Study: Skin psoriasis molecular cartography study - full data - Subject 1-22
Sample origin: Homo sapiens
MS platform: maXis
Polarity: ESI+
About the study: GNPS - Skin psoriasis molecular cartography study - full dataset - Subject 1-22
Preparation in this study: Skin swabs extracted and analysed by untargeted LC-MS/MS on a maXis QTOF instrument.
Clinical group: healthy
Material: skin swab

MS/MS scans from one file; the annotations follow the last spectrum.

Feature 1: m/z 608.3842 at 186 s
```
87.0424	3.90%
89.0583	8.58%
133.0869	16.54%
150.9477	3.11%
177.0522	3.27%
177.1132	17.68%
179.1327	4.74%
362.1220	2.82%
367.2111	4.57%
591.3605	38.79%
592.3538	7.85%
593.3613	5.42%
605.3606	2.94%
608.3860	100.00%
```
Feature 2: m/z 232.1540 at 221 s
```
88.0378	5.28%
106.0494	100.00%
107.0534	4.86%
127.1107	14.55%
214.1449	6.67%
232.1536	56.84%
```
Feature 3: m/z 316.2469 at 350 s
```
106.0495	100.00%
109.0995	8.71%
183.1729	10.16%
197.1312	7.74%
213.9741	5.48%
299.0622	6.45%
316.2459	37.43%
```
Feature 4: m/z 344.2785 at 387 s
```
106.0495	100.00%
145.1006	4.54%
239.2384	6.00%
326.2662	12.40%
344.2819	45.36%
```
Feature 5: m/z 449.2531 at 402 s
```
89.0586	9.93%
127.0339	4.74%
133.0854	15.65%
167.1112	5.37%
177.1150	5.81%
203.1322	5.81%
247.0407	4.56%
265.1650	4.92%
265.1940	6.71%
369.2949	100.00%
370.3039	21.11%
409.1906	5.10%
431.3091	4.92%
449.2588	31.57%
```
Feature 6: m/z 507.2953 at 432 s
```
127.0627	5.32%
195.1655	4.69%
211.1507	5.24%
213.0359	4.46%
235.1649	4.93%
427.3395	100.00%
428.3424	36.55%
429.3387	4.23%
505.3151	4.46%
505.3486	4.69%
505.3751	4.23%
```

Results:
1 (608.3842): Composition C26H58NO14+; not identified further. Likely class: Organooxygen compounds.
Assigned peaks: 608.3860 precursor; 592.3538 C25H54NO14+ (CH4 lost); 591.3605 C26H55O14+ (NH3 lost); 177.1132 C8H17O4+; 133.0869 C6H13O3+
2 (232.1540): Composition C11H22NO4+; not identified further. Likely class: Carboxylic acids and derivatives.
Assigned peaks: 232.1536 precursor; 214.1449 C11H20NO3+ (H2O lost); 127.1107 C8H15O+; 106.0494 C3H8NO3+
3 (316.2469): Composition C17H34NO4+; not identified further. Likely class: Carboxylic acids and derivatives.
Assigned peaks: 316.2459 precursor; 183.1729 C12H23O+; 106.0495 C3H8NO3+
4 (344.2785): Composition C19H38NO4+; not identified further. Likely class: Carboxylic acids and derivatives.
Assigned peaks: 344.2819 precursor; 326.2662 C19H36NO3+ (H2O lost); 239.2384 C16H31O+; 145.1006 C11H13+; 106.0495 C3H8NO3+
5 (449.2531): Likely formula C20H42O7S ([M+Na]+, ion C20H42NaO7S+). Likely class: Organic sulfuric acids and derivatives.
Ranked candidates for C20H42O7S [M+Na]+: 2-[2-(2-tetradecoxyethoxy)ethoxy]ethyl hydrogen sulfate, CCCCCCCCCCCCCCOCCOCCOCCOS(=O)(=O)O, p=0.50; something else, p=0.50
Assigned peaks: 449.2588 precursor; 369.2949 C20H42NaO4+ (SO3 lost); 265.1650 C12H25O6+; 133.0854 C6H13O3+; 89.0586 C4H9O2+
6 (507.2953): Likely formula C23H48O8S ([M+Na]+, ion C23H48NaO8S+). Likely class: Organic sulfuric acids and derivatives. Another ion of the same compound would help confirm this.
Assigned peaks: 427.3395 C23H48NaO5+ (SO3 lost); 211.1507 C13H23S+
